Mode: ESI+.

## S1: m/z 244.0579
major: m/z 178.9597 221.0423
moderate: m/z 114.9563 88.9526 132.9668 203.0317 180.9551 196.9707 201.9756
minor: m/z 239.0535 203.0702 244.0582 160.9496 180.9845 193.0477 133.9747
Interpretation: Unknown. Retention time: 12.1 min.

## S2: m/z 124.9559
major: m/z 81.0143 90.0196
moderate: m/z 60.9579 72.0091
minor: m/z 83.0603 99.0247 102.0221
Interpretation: Unknown. Retention time: 12.2 min.

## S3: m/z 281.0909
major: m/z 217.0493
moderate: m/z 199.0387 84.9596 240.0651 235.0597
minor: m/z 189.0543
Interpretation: No annotation. Retention time: 12.1 min.

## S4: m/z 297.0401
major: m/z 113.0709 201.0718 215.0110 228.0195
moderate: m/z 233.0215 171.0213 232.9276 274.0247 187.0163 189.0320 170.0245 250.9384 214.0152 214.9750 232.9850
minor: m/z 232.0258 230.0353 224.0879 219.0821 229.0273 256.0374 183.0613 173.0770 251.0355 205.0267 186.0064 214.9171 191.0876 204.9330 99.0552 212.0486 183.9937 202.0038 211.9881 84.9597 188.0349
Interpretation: No annotation. Retention time: 12.1 min.

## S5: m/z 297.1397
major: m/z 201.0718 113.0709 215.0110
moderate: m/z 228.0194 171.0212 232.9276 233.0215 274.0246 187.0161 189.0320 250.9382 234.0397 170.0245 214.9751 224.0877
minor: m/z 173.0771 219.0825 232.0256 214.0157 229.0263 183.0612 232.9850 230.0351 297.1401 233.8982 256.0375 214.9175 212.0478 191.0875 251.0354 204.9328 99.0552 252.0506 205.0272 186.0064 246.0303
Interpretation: Unknown. Retention time: 12.1 min.

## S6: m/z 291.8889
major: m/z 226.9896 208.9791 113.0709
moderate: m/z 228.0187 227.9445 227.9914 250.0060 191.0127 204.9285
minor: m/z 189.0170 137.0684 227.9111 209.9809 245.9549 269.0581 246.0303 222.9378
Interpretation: No confident match or formula. Retention time: 12.0 min.

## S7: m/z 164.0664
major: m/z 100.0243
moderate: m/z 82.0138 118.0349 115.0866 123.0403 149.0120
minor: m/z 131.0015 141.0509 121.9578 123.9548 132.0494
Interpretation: No confident match or formula. Retention time: 12.1 min.

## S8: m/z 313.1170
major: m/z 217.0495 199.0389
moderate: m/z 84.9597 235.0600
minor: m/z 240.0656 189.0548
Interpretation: Ion C17H17N2O4+; neutral C17H16N2O4, RDBE 11; structure open. Retention time: 12.2 min.
Peak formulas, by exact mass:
  240.0656 C14H10NO3+ (loss of C3H7NO)
  217.0495 C12H9O4+ (loss of C5H8N2)
  199.0389 C12H7O3+

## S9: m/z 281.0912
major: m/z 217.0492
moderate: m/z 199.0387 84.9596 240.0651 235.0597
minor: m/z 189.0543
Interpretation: Not annotated. Retention time: 12.2 min.

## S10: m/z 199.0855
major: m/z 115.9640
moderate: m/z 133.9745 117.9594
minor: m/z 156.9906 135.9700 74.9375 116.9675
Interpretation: No annotation. Retention time: 12.0 min.

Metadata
Species: Felis chaus
Mass spectrometer: Q Exactive
Material: feces
Extract: 50% methanol
Method: LC-MS/MS, Q Exactive, DDA
Title: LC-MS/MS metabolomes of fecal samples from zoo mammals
Tags: Feces
